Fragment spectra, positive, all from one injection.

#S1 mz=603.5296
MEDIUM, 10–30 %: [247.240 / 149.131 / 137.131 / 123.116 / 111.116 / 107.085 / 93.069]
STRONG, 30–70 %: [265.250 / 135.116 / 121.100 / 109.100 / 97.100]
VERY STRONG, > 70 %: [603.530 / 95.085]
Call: Ion C39H71O4+, likely [M+H-H2O]+ of C39H72O5; structure open. Class: Glycerolipids. It comes off at 1579 s.
Assigned peaks: 603.530: precursor | 265.250: C18H33O+ | 247.240: C18H31+ | 149.131: C11H17+ | 137.131: C10H17+ | 135.116: C10H15+ | 123.116: C9H15+ | 121.100: C9H13+ | 111.116: C8H15+ | 109.100: C8H13+ | 107.085: C8H11+ | 97.100: C7H13+ | 95.085: C7H11+ | 93.069: C7H9+

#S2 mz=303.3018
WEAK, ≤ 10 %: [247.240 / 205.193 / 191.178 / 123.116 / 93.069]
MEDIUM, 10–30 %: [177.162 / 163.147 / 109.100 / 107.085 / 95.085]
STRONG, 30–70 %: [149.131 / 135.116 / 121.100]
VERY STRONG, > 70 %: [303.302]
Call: Ion formula C22H39+; adduct and structure open. It comes off at 1749 s.
Chance of each structure for C22H38 [M+H]+: CCC=CCC=CCC=CCC=CCCCCCCCCC (in silico) 0.11 | other 0.89
Assigned peaks: 303.302: precursor | 247.240: C18H31+ loss of C4H8 | 205.193: C15H25+ loss of C7H14 | 191.178: C14H23+ loss of C8H16 | 177.162: C13H21+ loss of C9H18 | 163.147: C12H19+ loss of C10H20 | 149.131: C11H17+ loss of C11H22 | 135.116: C10H15+ loss of C12H24 | 123.116: C9H15+ loss of C13H24 | 121.100: C9H13+ loss of C13H26 | 109.100: C8H13+ loss of C14H26 | 107.085: C8H11+ loss of C14H28 | 95.085: C7H11+ | 93.069: C7H9+

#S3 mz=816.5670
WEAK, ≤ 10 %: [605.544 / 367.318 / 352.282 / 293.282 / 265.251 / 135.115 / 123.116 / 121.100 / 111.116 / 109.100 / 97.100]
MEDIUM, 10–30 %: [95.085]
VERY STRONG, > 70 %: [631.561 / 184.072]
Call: PS 38:2, C44H82NO10P, [M+H]+; phosphatidylserine by its class-specific fragments. It comes off at 1762 s.
Assigned peaks: 631.561: C41H75O4+ loss of C3H8NO6P | 605.544: C39H73O4+ | 352.282: C21H38NO3+ | 293.282: C20H37O+ | 265.251: C18H33O+ | 135.115: C10H15+ | 123.116: C9H15+ | 121.100: C9H13+ | 111.116: C8H15+ | 109.100: C8H13+ | 97.100: C7H13+ | 95.085: C7H11+

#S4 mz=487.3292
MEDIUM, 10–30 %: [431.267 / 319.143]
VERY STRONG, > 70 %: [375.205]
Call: Ion C30H48O3P+, likely [M+H]+ of C30H47O3P; structure open. Class: Benzene and substituted derivatives. It comes off at 1751 s.
Chance of each structure for C30H47O3P [M+H]+: CCP(=O)(Oc1ccc(C(C)(C)C)cc1C(C)(C)C)Oc1ccc(C(C)(C)C)cc1C(C)(C)C (in silico) 0.08 | bis(2,4-ditert-butyl-6-methylphenyl) hydrogen phosphite, Cc1cc(C(C)(C)C)cc(C(C)(C)C)c1OP(O)Oc1c(C)cc(C(C)(C)C)cc1C(C)(C)C 0.06 | bis(2,4-ditert-butylphenyl) ethyl phosphite, CCOP(Oc1ccc(C(C)(C)C)cc1C(C)(C)C)Oc1ccc(C(C)(C)C)cc1C(C)(C)C 0.04 | bis(2,6-ditert-butyl-4-methylphenyl) hydrogen phosphite, Cc1cc(C(C)(C)C)c(OP(O)Oc2c(C(C)(C)C)cc(C)cc2C(C)(C)C)c(C(C)(C)C)c1 0.04 | other 0.78
Assigned peaks: 431.267: C26H40O3P+ loss of C4H8 | 375.205: C22H32O3P+ loss of C8H16 | 319.143: C18H24O3P+ loss of C12H24

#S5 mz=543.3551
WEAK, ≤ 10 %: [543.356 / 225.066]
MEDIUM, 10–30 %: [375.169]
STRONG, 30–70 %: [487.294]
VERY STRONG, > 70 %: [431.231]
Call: Ion C33H52O4P+, likely [M+H]+ of C33H51O4P; structure open. It comes off at 1662 s.
Assigned peaks: 543.356: precursor | 487.294: C29H44O4P+ loss of C4H8 | 431.231: C25H36O4P+ loss of C8H16 | 375.169: C21H28O4P+ loss of C12H24

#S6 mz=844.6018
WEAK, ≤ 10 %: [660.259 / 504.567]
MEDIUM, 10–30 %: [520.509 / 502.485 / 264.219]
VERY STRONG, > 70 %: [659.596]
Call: PS 40:2, C46H86NO10P, [M+H]+; phosphatidylserine by its class-specific fragments. It comes off at 2064 s.

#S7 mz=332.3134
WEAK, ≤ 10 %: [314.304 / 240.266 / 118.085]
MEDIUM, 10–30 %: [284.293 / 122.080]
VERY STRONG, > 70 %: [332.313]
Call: Tentative composition C19H42NO3+. It comes off at 1428 s.
Assigned peaks: 332.313: precursor | 314.304: C19H40NO2+ loss of H2O | 284.293: C18H38NO+ loss of CH4O2 | 240.266: C16H34N+ loss of C3H8O3 | 122.080: C4H12NO3+ | 118.085: C5H12NO2+

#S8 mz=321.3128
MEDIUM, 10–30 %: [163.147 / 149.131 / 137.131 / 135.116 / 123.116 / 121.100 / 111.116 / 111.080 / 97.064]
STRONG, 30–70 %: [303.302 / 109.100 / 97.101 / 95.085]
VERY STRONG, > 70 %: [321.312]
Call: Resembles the [M+H-H2O]+ spectrum of Lactobacillic acid (CCCCCCC1CC1CCCCCCCCCC(=O)O, m/z 279.2682); the precursor differs by +C3H6. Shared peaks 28, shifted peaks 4. That gives C22H41O+. It comes off at 1743 s.
Assigned peaks: 321.312: precursor | 303.302: C22H39+ loss of H2O | 163.147: C12H19+ loss of C10H22O | 149.131: C11H17+ loss of C11H24O | 137.131: C10H17+ loss of C12H24O | 135.116: C10H15+ loss of C12H26O | 123.116: C9H15+ loss of C13H26O | 121.100: C9H13+ | 111.116: C8H15+ | 111.080: C7H11O+ | 109.100: C8H13+ | 97.101: C7H13+ | 97.064: C6H9O+ | 95.085: C7H11+

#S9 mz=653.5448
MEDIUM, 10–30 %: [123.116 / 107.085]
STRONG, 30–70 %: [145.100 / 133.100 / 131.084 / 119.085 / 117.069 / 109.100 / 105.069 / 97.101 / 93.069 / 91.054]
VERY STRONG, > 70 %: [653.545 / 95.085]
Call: Ion formula C43H73O4+; adduct and structure open. Class: Glycerolipids. It comes off at 1643 s.
Assigned peaks: 653.545: precursor | 145.100: C11H13+ | 133.100: C10H13+ | 131.084: C10H11+ | 123.116: C9H15+ | 119.085: C9H11+ | 117.069: C9H9+ | 109.100: C8H13+ | 107.085: C8H11+ | 105.069: C8H9+ | 97.101: C7H13+ | 95.085: C7H11+ | 93.069: C7H9+ | 91.054: C7H7+

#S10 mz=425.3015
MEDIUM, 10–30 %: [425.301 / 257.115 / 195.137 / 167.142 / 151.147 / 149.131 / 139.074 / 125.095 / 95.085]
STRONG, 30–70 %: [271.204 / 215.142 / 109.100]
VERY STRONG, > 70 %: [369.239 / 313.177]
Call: Ion formula C28H41O3+; adduct and structure open. It comes off at 1440 s.
Assigned peaks: 425.301: precursor | 369.239: C24H33O3+ loss of C4H8 | 313.177: C20H25O3+ loss of C8H16 | 271.204: C19H27O+ loss of C9H14O2 | 257.115: C16H17O3+ loss of C12H24 | 215.142: C15H19O+ | 195.137: C12H19O2+ | 167.142: C11H19O+ | 151.147: C11H19+ | 149.131: C11H17+ | 139.074: C8H11O2+ | 125.095: C8H13O+ | 109.100: C8H13+ | 95.085: C7H11+

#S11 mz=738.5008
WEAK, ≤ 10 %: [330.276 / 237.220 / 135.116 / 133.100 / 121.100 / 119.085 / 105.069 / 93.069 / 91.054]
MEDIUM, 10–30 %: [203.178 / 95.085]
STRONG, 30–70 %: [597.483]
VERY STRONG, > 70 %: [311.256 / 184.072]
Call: Ion formula C41H73NO8P+; adduct and structure open. Class: Glycerophospholipids. It comes off at 2092 s.
Assigned peaks: 597.483: C39H65O4+ loss of C2H8NO4P | 330.276: C22H36NO+ | 311.256: C19H35O3+ | 237.220: C16H29O+ | 203.178: C15H23+ | 184.072: C5H15NO4P+ | 135.116: C10H15+ | 133.100: C10H13+ | 121.100: C9H13+ | 119.085: C9H11+ | 105.069: C8H9+ | 95.085: C7H11+ | 93.069: C7H9+ | 91.054: C7H7+

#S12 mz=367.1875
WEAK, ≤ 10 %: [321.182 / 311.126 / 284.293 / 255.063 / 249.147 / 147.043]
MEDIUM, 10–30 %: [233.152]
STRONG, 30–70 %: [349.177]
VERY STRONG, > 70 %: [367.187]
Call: Ion formula C23H27O4+; adduct and structure open. It comes off at 1875 s.
Assigned peaks: 367.187: precursor | 349.177: C23H25O3+ loss of H2O | 321.182: C22H25O2+ loss of CH2O2 | 249.147: C15H21O3+ loss of C8H6O | 233.152: C15H21O2+ loss of C8H6O2 | 147.043: C9H7O2+

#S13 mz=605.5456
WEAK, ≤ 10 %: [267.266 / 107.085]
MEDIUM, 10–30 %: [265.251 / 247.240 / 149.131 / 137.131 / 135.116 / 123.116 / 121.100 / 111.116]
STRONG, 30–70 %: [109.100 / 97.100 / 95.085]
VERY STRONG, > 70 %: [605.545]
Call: Ion C39H73O4+, likely [M+H-H2O]+ of C39H74O5; structure open. Class: Glycerolipids. It comes off at 1424 s.
Assigned peaks: 605.545: precursor | 267.266: C18H35O+ | 265.251: C18H33O+ | 247.240: C18H31+ | 149.131: C11H17+ | 137.131: C10H17+ | 135.116: C10H15+ | 123.116: C9H15+ | 121.100: C9H13+ | 111.116: C8H15+ | 109.100: C8H13+ | 107.085: C8H11+ | 97.100: C7H13+ | 95.085: C7H11+

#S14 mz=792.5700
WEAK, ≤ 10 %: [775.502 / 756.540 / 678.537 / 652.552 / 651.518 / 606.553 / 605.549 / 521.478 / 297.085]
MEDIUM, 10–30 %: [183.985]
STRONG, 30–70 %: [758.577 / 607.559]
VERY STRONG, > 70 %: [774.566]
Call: Level 3: PS 36:0 | C42H82NO10P | [M+H]+. It comes off at 1648 s.
Assigned peaks: 607.559: C39H75O4+ loss of C3H8NO6P | 606.553: C35H77NO4P+ loss of C7H6O6

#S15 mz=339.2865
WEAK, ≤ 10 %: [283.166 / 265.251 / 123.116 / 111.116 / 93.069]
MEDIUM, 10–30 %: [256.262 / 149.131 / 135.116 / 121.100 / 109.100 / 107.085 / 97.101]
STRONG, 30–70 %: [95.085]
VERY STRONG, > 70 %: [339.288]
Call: Ion formula C21H39O3+; adduct and structure open. It comes off at 1608 s.
Assigned peaks: 339.288: precursor | 265.251: C18H33O+ loss of C3H6O2 | 149.131: C11H17+ loss of C10H22O3 | 135.116: C10H15+ | 123.116: C9H15+ | 121.100: C9H13+ | 111.116: C8H15+ | 109.100: C8H13+ | 107.085: C8H11+ | 97.101: C7H13+ | 95.085: C7H11+ | 93.069: C7H9+

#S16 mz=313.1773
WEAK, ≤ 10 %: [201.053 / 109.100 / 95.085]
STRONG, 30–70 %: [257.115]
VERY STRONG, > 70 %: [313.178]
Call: Ion formula C20H25O3+; adduct and structure open. It comes off at 1576 s.
Assigned peaks: 313.178: precursor | 257.115: C16H17O3+ loss of C4H8 | 201.053: C12H9O3+ loss of C8H16

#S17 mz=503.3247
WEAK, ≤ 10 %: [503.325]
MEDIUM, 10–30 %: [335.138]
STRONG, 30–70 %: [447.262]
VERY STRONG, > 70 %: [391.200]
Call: Ion C30H48O4P+, likely [M+H]+ of C30H47O4P; structure open. It comes off at 1470 s.
Assigned peaks: 503.325: precursor | 447.262: C26H40O4P+ loss of C4H8 | 391.200: C22H32O4P+ loss of C8H16 | 335.138: C18H24O4P+ loss of C12H24

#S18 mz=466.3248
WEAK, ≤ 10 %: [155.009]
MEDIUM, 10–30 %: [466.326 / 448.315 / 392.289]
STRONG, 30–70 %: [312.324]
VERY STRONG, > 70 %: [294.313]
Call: Ion C23H49NO6P+, likely [M+H]+ of C23H48NO6P; structure open. Class: Glycerophospholipids. It comes off at 1402 s.
Assigned peaks: 466.326: precursor | 448.315: C23H47NO5P+ loss of H2O | 392.289: C20H43NO4P+ loss of C3H6O2 | 312.324: C20H42NO+ loss of C3H7O5P | 294.313: C20H40N+ loss of C3H9O6P

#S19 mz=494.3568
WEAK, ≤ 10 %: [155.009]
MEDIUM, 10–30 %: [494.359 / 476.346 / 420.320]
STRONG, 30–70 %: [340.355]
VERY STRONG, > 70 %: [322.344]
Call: Lipid LPE O-20:1 (C25H52NO6P, [M+H]+); chains and positions are not fixed. It comes off at 1632 s.
Assigned peaks: 494.359: precursor | 476.346: C25H51NO5P+ loss of H2O | 420.320: C22H47NO4P+ loss of C3H6O2 | 340.355: C22H46NO+ loss of C3H7O5P | 322.344: C22H44N+ loss of C3H9O6P

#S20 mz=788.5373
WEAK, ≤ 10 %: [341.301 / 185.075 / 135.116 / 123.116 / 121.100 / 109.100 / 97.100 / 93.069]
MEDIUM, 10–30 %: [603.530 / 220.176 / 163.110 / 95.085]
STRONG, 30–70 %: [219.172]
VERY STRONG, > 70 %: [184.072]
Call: Ion C42H79NO10P+, likely [M+H]+ of C42H78NO10P; structure open. Class: Glycerophospholipids. It comes off at 1660 s.
Assigned peaks: 603.530: C39H71O4+ loss of C3H8NO6P | 219.172: C15H23O+ | 184.072: C5H15NO4P+ | 163.110: C11H15O+ | 135.116: C10H15+ | 123.116: C9H15+ | 121.100: C9H13+ | 109.100: C8H13+ | 97.100: C7H13+ | 95.085: C7H11+

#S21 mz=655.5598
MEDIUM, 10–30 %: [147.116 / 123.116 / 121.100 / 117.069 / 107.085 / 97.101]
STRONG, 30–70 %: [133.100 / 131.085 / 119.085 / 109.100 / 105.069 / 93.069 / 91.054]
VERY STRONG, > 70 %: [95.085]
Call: Ion C43H75O4+, likely [M+H-H2O]+ of C43H76O5; structure open. Class: Glycerolipids. It comes off at 1731 s.
Assigned peaks: 147.116: C11H15+ | 133.100: C10H13+ | 131.085: C10H11+ | 123.116: C9H15+ | 121.100: C9H13+ | 119.085: C9H11+ | 117.069: C9H9+ | 109.100: C8H13+ | 107.085: C8H11+ | 105.069: C8H9+ | 97.101: C7H13+ | 95.085: C7H11+ | 93.069: C7H9+ | 91.054: C7H7+

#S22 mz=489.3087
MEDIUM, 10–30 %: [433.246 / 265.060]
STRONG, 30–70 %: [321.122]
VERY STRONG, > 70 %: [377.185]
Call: Ion C29H46O4P+, likely [M+H]+ of C29H45O4P; structure open. Class: Organic phosphoric acids and derivatives. It comes off at 1507 s.
Chance of each structure for C29H45O4P [M+H]+: bis(2,4-ditert-butylphenyl) methyl phosphate, COP(=O)(Oc1ccc(C(C)(C)C)cc1C(C)(C)C)Oc1ccc(C(C)(C)C)cc1C(C)(C)C 0.30 | Cc1cc(C(C)(C)C)c(OP(=O)(O)Oc2ccc(C(C)(C)C)cc2C(C)(C)C)c(C(C)(C)C)c1 (in silico) 0.08 | other 0.62
Assigned peaks: 433.246: C25H38O4P+ loss of C4H8 | 377.185: C21H30O4P+ loss of C8H16 | 321.122: C17H22O4P+ loss of C12H24 | 265.060: C13H14O4P+

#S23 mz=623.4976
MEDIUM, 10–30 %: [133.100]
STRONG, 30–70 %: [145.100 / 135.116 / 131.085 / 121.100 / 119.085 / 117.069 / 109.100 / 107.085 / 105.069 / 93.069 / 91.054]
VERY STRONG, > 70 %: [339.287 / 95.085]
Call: Ion C41H67O4+, likely [M+H-H2O]+ of C41H68O5; structure open. Class: Glycerolipids. It comes off at 1404 s.
Assigned peaks: 339.287: C21H39O3+ | 145.100: C11H13+ | 135.116: C10H15+ | 133.100: C10H13+ | 131.085: C10H11+ | 121.100: C9H13+ | 119.085: C9H11+ | 117.069: C9H9+ | 109.100: C8H13+ | 107.085: C8H11+ | 105.069: C8H9+ | 95.085: C7H11+ | 93.069: C7H9+ | 91.054: C7H7+

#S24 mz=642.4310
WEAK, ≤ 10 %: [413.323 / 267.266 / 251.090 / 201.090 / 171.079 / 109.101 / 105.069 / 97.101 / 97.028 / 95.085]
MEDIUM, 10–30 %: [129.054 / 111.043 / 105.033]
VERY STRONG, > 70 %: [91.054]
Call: Ion C38H60NO7+, likely [M+NH4]+ of C38H56O7; structure open. It comes off at 1823 s.
Chance of each structure for C38H56O7 [M+NH4]+: CCCCCCCCCCCCCCCCCC(=O)OCC(O)C1OC(c2ccccc2)OC2COC(c3ccccc3)OC21 0.12 | CC(C)CCCCCCCCCCCCCCC(=O)OCC(O)C1OC(c2ccccc2)OC2COC(c3ccccc3)OC21 0.04 | other 0.84
Assigned peaks: 413.323: C24H45O5+ | 129.054: C6H9O3+ | 111.043: C6H7O2+ | 105.033: C7H5O+ | 91.054: C7H7+

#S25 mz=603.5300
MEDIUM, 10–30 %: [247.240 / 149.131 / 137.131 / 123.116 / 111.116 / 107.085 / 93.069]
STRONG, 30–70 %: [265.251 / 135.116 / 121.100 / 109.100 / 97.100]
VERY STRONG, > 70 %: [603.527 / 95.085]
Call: Ion C39H71O4+, likely [M+H-H2O]+ of C39H72O5; structure open. Class: Glycerolipids. It comes off at 2076 s.
Assigned peaks: 603.527: precursor | 265.251: C18H33O+ | 247.240: C18H31+ | 149.131: C11H17+ | 137.131: C10H17+ | 135.116: C10H15+ | 123.116: C9H15+ | 121.100: C9H13+ | 111.116: C8H15+ | 109.100: C8H13+ | 107.085: C8H11+ | 97.100: C7H13+ | 95.085: C7H11+ | 93.069: C7H9+

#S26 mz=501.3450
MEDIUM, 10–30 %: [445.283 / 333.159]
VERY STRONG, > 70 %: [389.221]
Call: Ion C31H50O3P+, likely [M+H]+ of C31H49O3P; structure open. Class: Benzene and substituted derivatives. It comes off at 1843 s.
Assigned peaks: 445.283: C27H42O3P+ loss of C4H8 | 389.221: C23H34O3P+ loss of C8H16 | 333.159: C19H26O3P+ loss of C12H24

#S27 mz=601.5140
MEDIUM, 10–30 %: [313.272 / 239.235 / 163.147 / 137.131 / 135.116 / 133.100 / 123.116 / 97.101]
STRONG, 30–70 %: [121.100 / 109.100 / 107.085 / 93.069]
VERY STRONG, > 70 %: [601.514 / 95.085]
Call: Ion C39H69O4+, likely [M+H-H2O]+ of C39H70O5; structure open. Class: Glycerolipids. It comes off at 1519 s.
Assigned peaks: 601.514: precursor | 313.272: C19H37O3+ | 239.235: C16H31O+ | 163.147: C12H19+ | 137.131: C10H17+ | 135.116: C10H15+ | 133.100: C10H13+ | 123.116: C9H15+ | 121.100: C9H13+ | 109.100: C8H13+ | 107.085: C8H11+ | 97.101: C7H13+ | 95.085: C7H11+ | 93.069: C7H9+

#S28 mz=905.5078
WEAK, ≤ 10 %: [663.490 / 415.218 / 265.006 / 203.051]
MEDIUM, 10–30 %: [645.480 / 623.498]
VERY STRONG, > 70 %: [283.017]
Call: Lipid PI 38:6 (C47H79O13P, [M+Na]+); chains and positions are not fixed. It comes off at 1443 s.
Assigned peaks: 283.017: C6H13NaO9P+ | 265.006: C6H11NaO8P+

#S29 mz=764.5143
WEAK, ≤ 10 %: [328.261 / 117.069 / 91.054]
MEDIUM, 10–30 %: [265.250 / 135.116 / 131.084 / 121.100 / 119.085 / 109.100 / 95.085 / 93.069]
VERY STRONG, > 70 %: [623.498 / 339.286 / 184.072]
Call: Ion formula C43H75NO8P+; adduct and structure open. Class: Glycerophospholipids. It comes off at 2208 s.
Assigned peaks: 623.498: C41H67O4+ loss of C2H8NO4P | 339.286: C21H39O3+ | 328.261: C22H34NO+ | 265.250: C18H33O+ | 184.072: C5H15NO4P+ | 135.116: C10H15+ | 131.084: C10H11+ | 121.100: C9H13+ | 119.085: C9H11+ | 117.069: C9H9+ | 109.100: C8H13+ | 95.085: C7H11+ | 93.069: C7H9+ | 91.054: C7H7+

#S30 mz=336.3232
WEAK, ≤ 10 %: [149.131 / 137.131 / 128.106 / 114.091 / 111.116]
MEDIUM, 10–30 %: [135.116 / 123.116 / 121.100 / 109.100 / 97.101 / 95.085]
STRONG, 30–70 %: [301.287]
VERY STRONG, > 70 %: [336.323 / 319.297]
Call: Ion formula C22H42NO+; adduct and structure open. It comes off at 1583 s.
Assigned peaks: 336.323: precursor | 319.297: C22H39O+ loss of NH3 | 301.287: C22H37+ loss of H2O + NH3 | 149.131: C11H17+ loss of C11H25NO | 137.131: C10H17+ loss of C12H25NO | 135.116: C10H15+ | 128.106: C7H14NO+ | 123.116: C9H15+ | 121.100: C9H13+ | 114.091: C6H12NO+ | 111.116: C8H15+ | 109.100: C8H13+ | 97.101: C7H13+ | 95.085: C7H11+

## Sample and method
Organism or sample type: Homo sapiens
Instrument: LTQ Orbitrap Velos
Preparation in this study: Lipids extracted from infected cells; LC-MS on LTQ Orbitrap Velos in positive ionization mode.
Treatment: icSARS-CoV delta ORF6 mutant infection
Time: 72 h post-infection
Dose: MOI 5
Material: cells
Strain: 2B4
Method: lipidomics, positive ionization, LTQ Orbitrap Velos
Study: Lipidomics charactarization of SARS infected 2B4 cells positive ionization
Keywords: proteomics
